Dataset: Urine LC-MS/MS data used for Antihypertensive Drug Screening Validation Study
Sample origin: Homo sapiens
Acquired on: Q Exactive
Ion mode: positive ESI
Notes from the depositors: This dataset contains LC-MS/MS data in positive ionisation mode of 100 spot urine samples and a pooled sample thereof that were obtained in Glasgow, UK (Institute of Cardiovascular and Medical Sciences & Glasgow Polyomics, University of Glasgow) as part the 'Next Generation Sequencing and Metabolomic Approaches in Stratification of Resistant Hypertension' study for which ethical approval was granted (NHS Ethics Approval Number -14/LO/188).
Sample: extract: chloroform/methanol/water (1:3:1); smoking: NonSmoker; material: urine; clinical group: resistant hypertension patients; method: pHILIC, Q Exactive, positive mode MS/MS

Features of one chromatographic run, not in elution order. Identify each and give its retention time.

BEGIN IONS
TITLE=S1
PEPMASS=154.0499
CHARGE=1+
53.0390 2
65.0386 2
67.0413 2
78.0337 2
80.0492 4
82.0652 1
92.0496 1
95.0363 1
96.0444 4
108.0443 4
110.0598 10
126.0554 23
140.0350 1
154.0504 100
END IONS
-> C7H7NO3, seen as [M+H]+. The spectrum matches 1-Methyl-6-oxo-1,6-dihydropyridine-3-carboxylic acid, Cn1cc(C(=O)O)ccc1=O (MSI level 2). Elutes at 8.0 min.
Peak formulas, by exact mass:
  53.0390 C4H5+
  65.0386 C5H5+
  78.0337 C5H4N+
  80.0492 C5H6N+
  82.0652 C5H8N+
  96.0444 C5H6NO+
  108.0443 C6H6NO+
  110.0598 C6H8NO+
  126.0554 C6H8NO2+
  140.0350 C6H6NO3+
  154.0504 C7H8NO3+ precursor

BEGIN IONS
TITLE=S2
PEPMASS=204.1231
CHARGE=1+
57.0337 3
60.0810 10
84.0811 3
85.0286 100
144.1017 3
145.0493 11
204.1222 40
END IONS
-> Putatively Acetylcarnitine (C9H17NO4, [M+H]+): CC(=O)OC(CC(=O)[O-])C[N+](C)(C)C In shorthand, CAR 2:0. Elutes at 9.4 min.
Peak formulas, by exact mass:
  57.0337 C3H5O+
  60.0810 C3H10N+ protonated trimethylamine
  84.0811 C5H10N+
  85.0286 C4H5O2+ acylcarnitine marker
  144.1017 C7H14NO2+
  145.0493 C6H9O4+
  204.1222 C9H18NO4+ precursor

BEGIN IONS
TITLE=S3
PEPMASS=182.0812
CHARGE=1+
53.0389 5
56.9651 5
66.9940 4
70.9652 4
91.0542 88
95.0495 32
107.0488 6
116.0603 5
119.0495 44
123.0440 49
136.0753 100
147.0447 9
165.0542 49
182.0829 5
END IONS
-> C9H11NO3, seen as [M+H]+. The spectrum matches Tyrosine, NC(Cc1ccc(O)cc1)C(=O)O (MSI level 2). Elutes at 11.3 min.
Peak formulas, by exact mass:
  53.0389 C4H5+
  91.0542 C7H7+
  95.0495 C6H7O+
  107.0488 C7H7O+
  119.0495 C8H7O+
  123.0440 C7H7O2+
  136.0753 C8H10NO+
  147.0447 C9H7O2+
  165.0542 C9H9O3+
  182.0829 C9H12NO3+ precursor

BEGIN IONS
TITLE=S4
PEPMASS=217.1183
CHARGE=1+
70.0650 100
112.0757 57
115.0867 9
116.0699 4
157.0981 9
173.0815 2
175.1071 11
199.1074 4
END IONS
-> Level 2: 2,5-Bis(acetylamino)pentanoic acid | C9H16N2O4 | [M+H]+ | O=C(C)NCCCC(NC(C)=O)C(=O)O. Elutes at 8.3 min.
Peak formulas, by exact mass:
  70.0650 C4H8N+
  112.0757 C6H10NO+
  115.0867 C5H11N2O+
  116.0699 C5H10NO2+
  157.0981 C7H13N2O2+
  175.1071 C7H15N2O3+
  199.1074 C9H15N2O3+

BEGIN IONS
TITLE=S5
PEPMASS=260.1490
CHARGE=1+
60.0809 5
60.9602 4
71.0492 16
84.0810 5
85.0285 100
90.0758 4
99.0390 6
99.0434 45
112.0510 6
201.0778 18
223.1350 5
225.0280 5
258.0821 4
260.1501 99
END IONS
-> acylcarnitine; CAR 5:1;O; C12H21NO5; [M+H]+. Elutes at 8.4 min.
Peak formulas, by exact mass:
  60.0809 C3H10N+
  71.0492 C4H7O+
  84.0810 C5H10N+
  85.0285 C4H5O2+
  99.0434 C5H7O2+
  260.1501 C12H22NO5+ precursor

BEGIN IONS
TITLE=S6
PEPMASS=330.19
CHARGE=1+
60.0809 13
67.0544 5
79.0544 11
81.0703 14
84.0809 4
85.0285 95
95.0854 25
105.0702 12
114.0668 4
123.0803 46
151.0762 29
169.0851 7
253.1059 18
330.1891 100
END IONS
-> acylcarnitine; CAR 9:2;O2; C16H27NO6; [M+H]+. Elutes at 9.1 min.
Peak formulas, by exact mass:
  60.0809 C3H10N+
  67.0544 C5H7+
  79.0544 C6H7+
  81.0703 C6H9+
  84.0809 C5H10N+
  85.0285 C4H5O2+
  95.0854 C7H11+
  105.0702 C8H9+
  123.0803 C8H11O+
  151.0762 C9H11O2+
  169.0851 C9H13O3+
  330.1891 C16H28NO6+ precursor

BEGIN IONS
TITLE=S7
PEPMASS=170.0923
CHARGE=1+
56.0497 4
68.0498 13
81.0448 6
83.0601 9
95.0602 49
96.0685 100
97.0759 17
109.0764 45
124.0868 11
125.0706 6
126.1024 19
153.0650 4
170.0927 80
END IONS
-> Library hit: 3-methylhistidine; C7H11N3O2; [M+H]+; C(N)(Cc1cncn1C)C(=O)O. Could also be 1-Methyl-L-histidine (Cn1cnc(CC(N)C(=O)O)c1). Elutes at 11.0 min.
Peak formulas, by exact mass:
  56.0497 C3H6N+
  68.0498 C4H6N+
  81.0448 C4H5N2+
  83.0601 C4H7N2+
  95.0602 C5H7N2+
  97.0759 C5H9N2+
  109.0764 C6H9N2+
  125.0706 C6H9N2O+
  126.1024 C6H12N3+
  153.0650 C7H9N2O2+
  170.0927 C7H12N3O2+ precursor

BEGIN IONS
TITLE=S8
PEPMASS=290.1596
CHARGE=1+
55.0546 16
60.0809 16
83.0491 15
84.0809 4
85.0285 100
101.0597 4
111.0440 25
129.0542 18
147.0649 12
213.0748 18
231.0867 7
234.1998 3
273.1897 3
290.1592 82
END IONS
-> [M+H]+ of CAR 6:1;O2, C13H23NO6; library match, given at the level the spectrum supports. Only the carbons, unsaturation and extra oxygens of the chain are known. Elutes at 10.4 min.
Peak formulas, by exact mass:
  55.0546 C4H7+
  60.0809 C3H10N+
  83.0491 C5H7O+
  85.0285 C4H5O2+
  101.0597 C5H9O2+
  111.0440 C6H7O2+
  129.0542 C6H9O3+
  213.0748 C10H13O5+
  231.0867 C10H15O6+
  290.1592 C13H24NO6+ precursor

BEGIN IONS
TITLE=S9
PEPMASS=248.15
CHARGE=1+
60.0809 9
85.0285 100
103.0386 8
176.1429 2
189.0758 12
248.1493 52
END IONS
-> Lipid: CAR 4:0;O (C11H21NO5, [M+H]+). Elutes at 9.7 min.
Peak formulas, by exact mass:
  60.0809 C3H10N+
  85.0285 C4H5O2+
  103.0386 C4H7O3+
  189.0758 C8H13O5+
  248.1493 C11H22NO5+ precursor

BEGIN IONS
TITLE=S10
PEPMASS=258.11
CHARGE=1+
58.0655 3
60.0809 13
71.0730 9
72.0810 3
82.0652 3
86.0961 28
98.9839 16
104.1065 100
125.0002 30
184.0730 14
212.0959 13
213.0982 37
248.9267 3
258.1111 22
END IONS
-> Neutral formula C8H20NO6P ([M+H]+); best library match Glycero-3-phosphocholine, SMILES O=P([O-])(OCC[N+](C)(C)C)OCC(O)CO. Elutes at 11.6 min.
Peak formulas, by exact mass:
  58.0655 C3H8N+
  60.0809 C3H10N+
  86.0961 C5H12N+
  98.9839 H4O4P+
  104.1065 C5H14NO+
  125.0002 C2H6O4P+
  184.0730 C5H15NO4P+
  258.1111 C8H21NO6P+ precursor

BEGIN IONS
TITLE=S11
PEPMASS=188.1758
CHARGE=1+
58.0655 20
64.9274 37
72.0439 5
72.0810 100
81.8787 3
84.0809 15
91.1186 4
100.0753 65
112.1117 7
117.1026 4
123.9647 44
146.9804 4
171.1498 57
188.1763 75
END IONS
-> Formula C9H21N3O, ion [M+H]+. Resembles N1-Acetylspermidine (CC(=O)NCCCNCCCCN) but not peak for peak; possibly an isomer. Elutes at 13.6 min.
Peak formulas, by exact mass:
  58.0655 C3H8N+
  72.0439 C3H6NO+
  72.0810 C4H10N+
  84.0809 C5H10N+
  100.0753 C5H10NO+
  112.1117 C7H14N+
  117.1026 C5H13N2O+
  171.1498 C9H19N2O+
  188.1763 C9H22N3O+ precursor

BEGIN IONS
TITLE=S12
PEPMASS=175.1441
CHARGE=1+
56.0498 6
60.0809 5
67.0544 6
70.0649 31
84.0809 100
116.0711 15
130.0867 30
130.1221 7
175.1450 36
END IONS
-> C8H18N2O2, [M+H]+: N6,N6-Dimethyllysine or an isomer (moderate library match). CN(C)CCCCC(N)C(=O)O. Elutes at 15.8 min.
Peak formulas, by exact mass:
  56.0498 C3H6N+
  67.0544 C5H7+
  84.0809 C5H10N+
  130.0867 C6H12NO2+
  130.1221 C7H16NO+
  175.1450 C8H19N2O2+ precursor

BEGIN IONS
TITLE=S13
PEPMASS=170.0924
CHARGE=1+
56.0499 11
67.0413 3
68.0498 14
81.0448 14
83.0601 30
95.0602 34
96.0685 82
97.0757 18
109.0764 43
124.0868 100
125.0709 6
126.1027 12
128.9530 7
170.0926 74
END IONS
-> Level 2: 1-Methyl-L-histidine | C7H11N3O2 | [M+H]+ | Cn1cnc(CC(N)C(=O)O)c1. Elutes at 11.5 min.
Peak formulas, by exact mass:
  56.0499 C3H6N+
  68.0498 C4H6N+
  81.0448 C4H5N2+ (piece *c1cn(C)cn1)
  83.0601 C4H7N2+ (piece *c1cn(C)cn1)
  95.0602 C5H7N2+ (piece *Cc1cn(C)cn1)
  97.0757 C5H9N2+ (piece *Cc1cn(C)cn1)
  109.0764 C6H9N2+
  124.0868 C6H10N3+
  125.0709 C6H9N2O+
  126.1027 C6H12N3+
  170.0926 C7H12N3O2+ precursor

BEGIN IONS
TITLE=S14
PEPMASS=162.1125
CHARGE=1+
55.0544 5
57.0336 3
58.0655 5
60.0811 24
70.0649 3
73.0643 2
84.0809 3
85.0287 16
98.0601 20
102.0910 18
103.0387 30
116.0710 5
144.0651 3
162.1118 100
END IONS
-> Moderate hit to Carnitine, C[N+](C)(C)CC(O)CC(=O)[O-]; C7H15NO3 as [M+H]+. The formula is firmer than the structure. Elutes at 10.9 min.
Peak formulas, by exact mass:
  57.0336 C3H5O+
  58.0655 C3H8N+
  60.0811 C3H10N+
  85.0287 C4H5O2+
  102.0910 C5H12NO+
  103.0387 C4H7O3+
  162.1118 C7H16NO3+ precursor

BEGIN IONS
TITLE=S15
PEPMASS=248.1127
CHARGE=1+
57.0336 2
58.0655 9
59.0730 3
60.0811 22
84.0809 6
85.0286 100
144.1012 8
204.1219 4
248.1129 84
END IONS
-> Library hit: Malonylcarnitine; C10H17NO6; [M+H]+; C[N+](C)(C)CC(CC(=O)[O-])OC(=O)CC(=O)O. Shorthand CAR 3:1;O2. Elutes at 10.9 min.
Peak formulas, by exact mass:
  57.0336 C3H5O+
  58.0655 C3H8N+ dimethyliminium
  60.0811 C3H10N+ protonated trimethylamine
  85.0286 C4H5O2+ acylcarnitine marker
  144.1012 C7H14NO2+ (piece *C(CC(=O)[O-])C[N+](C)(C)C)
  248.1129 C10H18NO6+ precursor

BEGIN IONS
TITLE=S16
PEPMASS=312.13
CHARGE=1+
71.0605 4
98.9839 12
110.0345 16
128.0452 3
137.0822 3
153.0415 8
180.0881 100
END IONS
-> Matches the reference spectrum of N2,N2-Dimethylguanosine. Formula C12H17N5O5, ion [M+H]+, structure CN(C)c1nc(=O)c2ncn(C3OC(CO)C(O)C3O)c2[nH]1. Elutes at 8.1 min.
Peak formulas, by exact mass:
  71.0605 C3H7N2+
  110.0345 C4H4N3O+
  128.0452 C4H6N3O2+
  137.0822 C6H9N4+
  153.0415 C5H5N4O2+
  180.0881 C7H10N5O+ (piece *n1cnc2c(=O)nc(N(C)C)[nH]c21)

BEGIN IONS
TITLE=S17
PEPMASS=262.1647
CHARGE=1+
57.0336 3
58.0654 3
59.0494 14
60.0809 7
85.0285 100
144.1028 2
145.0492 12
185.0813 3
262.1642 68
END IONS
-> Fragments are those of a acylcarnitine. Mass fits CAR 5:0;O, C12H23NO5, as [M+H]+. Only the carbons, unsaturation and extra oxygens of the chain are known. Elutes at 9.2 min.
Peak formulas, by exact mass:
  59.0494 C3H7O+
  60.0809 C3H10N+
  85.0285 C4H5O2+
  145.0492 C6H9O4+
  262.1642 C12H24NO5+ precursor

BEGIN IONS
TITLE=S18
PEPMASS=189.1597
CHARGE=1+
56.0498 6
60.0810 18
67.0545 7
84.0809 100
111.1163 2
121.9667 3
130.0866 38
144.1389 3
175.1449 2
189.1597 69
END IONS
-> Nepsilon,nepsilon,nepsilon-trimethyllysine, C9H20N2O2, [M+H]+, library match (level 2). SMILES C(N)(CCCC[N+](C)(C)C)C(=O)[O-]. Elutes at 16.2 min.
Peak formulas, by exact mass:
  56.0498 C3H6N+
  60.0810 C3H10N+ protonated trimethylamine
  67.0545 C5H7+
  84.0809 C5H10N+
  130.0866 C6H12NO2+
  144.1389 C8H18NO+
  189.1597 C9H21N2O2+ precursor

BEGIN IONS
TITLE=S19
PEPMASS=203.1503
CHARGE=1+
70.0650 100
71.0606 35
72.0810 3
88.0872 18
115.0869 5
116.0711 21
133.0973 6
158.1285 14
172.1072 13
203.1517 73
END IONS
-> Neutral formula C8H18N4O2 ([M+H]+); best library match Symmetric dimethylarginine, SMILES N(C)=C(NC)NCCCC(N)C(=O)O. Elutes at 16.3 min.
Peak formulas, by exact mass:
  70.0650 C4H8N+
  71.0606 C3H7N2+
  72.0810 C4H10N+
  88.0872 C3H10N3+
  115.0869 C5H11N2O+
  116.0711 C5H10NO2+ (piece *CCCC(N)C(=O)O)
  133.0973 C5H13N2O2+ (piece *NCCCC(N)C(=O)O)
  158.1285 C7H16N3O+
  172.1072 C7H14N3O2+
  203.1517 C8H19N4O2+ precursor

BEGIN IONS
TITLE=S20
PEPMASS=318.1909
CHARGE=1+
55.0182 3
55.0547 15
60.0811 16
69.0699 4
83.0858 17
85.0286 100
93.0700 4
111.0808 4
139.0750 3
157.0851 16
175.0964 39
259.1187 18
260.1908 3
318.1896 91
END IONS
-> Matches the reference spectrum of Suberoyl-L-carnitine. Formula C15H27NO6, ion [M+H]+, structure C[N+](C)(C)C(CCC(=O)[O-])OC(=O)CCCCCCC(=O)O. Stereochemistry is not determined. Elutes at 9.2 min.
Peak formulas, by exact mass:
  60.0811 C3H10N+ protonated trimethylamine
  69.0699 C5H9+
  83.0858 C6H11+
  85.0286 C4H5O2+
  111.0808 C7H11O+
  139.0750 C8H11O2+
  157.0851 C8H13O3+ (piece *C(=O)CCCCCCC(=O)O)
  175.0964 C8H15O4+ (piece *OC(=O)CCCCCCC(=O)O)
  318.1896 C15H28NO6+ precursor

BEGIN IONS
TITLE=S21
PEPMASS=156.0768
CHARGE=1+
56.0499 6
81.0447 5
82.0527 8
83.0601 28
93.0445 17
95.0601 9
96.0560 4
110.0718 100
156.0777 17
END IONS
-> [M+H]+, C6H9N3O2, NC(Cc1cnc[nH]1)C(=O)O, histidine [level 2]. Elutes at 12.2 min.
Peak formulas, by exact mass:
  56.0499 C3H6N+
  81.0447 C4H5N2+ (piece *Cc1cnc[nH]1)
  83.0601 C4H7N2+ (piece *Cc1cnc[nH]1)
  93.0445 C5H5N2+
  95.0601 C5H7N2+
  110.0718 C5H8N3+ histidine immonium
  156.0777 C6H10N3O2+ precursor

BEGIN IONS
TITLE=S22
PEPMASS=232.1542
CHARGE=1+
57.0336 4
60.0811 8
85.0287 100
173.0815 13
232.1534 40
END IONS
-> CAR 4:0, C11H22NO4, [M]+ (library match). Elutes at 8.0 min.
Peak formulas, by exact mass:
  57.0336 C3H5O+
  60.0811 C3H10N+
  85.0287 C4H5O2+
  173.0815 C8H13O4+
  232.1534 C11H22NO4+ precursor

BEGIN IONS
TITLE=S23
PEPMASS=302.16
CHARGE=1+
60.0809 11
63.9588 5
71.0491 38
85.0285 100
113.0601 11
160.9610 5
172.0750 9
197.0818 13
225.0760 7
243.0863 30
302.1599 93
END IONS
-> Lipid: CAR 7:2;O2 (C14H23NO6, [M+H]+). Only the carbons, unsaturation and extra oxygens of the chain are known. Elutes at 9.8 min.
Peak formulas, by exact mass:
  60.0809 C3H10N+
  71.0491 C4H7O+
  85.0285 C4H5O2+
  113.0601 C6H9O2+
  172.0750 C11H10NO+
  197.0818 C10H13O4+
  225.0760 C11H13O5+
  243.0863 C11H15O6+
  302.1599 C14H24NO6+ precursor

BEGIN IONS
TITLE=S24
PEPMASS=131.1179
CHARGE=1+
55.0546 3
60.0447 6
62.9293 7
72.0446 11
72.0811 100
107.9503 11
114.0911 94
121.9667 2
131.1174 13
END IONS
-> [M+H]+, C6H14N2O, CC(=O)NCCCCN, N-acetylputrescine [level 2]. Elutes at 16.7 min.
Peak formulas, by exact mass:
  55.0546 C4H7+
  60.0447 C2H6NO+
  72.0446 C3H6NO+
  72.0811 C4H10N+ (piece *CCCCN)
  114.0911 C6H12NO+
  131.1174 C6H15N2O+ precursor

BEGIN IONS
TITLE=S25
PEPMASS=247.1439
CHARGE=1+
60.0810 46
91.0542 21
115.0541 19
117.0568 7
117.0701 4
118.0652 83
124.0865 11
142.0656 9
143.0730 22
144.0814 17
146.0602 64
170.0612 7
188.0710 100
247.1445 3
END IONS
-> [M+H]+, C14H18N2O2, C(Cc1c[nH]c2ccccc12)(C(=O)[O-])[N+](C)(C)C, Hypaphorine [level 2]. Elutes at 8.1 min.
Peak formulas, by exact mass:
  60.0810 C3H10N+ protonated trimethylamine
  91.0542 C7H7+
  115.0541 C9H7+
  117.0701 C9H9+
  118.0652 C8H8N+ (piece *c1c[nH]c2ccccc12)
  142.0656 C10H8N+
  143.0730 C10H9N+•
  144.0814 C10H10N+
  146.0602 C9H8NO+
  188.0710 C11H10NO2+
  247.1445 C14H19N2O2+ precursor

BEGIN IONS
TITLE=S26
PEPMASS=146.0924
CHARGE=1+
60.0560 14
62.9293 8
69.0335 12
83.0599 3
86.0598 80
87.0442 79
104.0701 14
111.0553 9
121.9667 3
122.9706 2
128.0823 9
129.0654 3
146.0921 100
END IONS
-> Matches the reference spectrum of 4-guanidinobutanoic acid. Formula C5H11N3O2, ion [M+H]+, structure N=C(N)NCCCC(=O)O. Elutes at 12.5 min.
Peak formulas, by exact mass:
  69.0335 C4H5O+
  83.0599 C4H7N2+
  86.0598 C4H8NO+
  87.0442 C4H7O2+ (piece *CCCC(=O)O)
  104.0701 C4H10NO2+
  111.0553 C5H7N2O+
  128.0823 C5H10N3O+
  129.0654 C5H9N2O2+
  146.0921 C5H12N3O2+ precursor
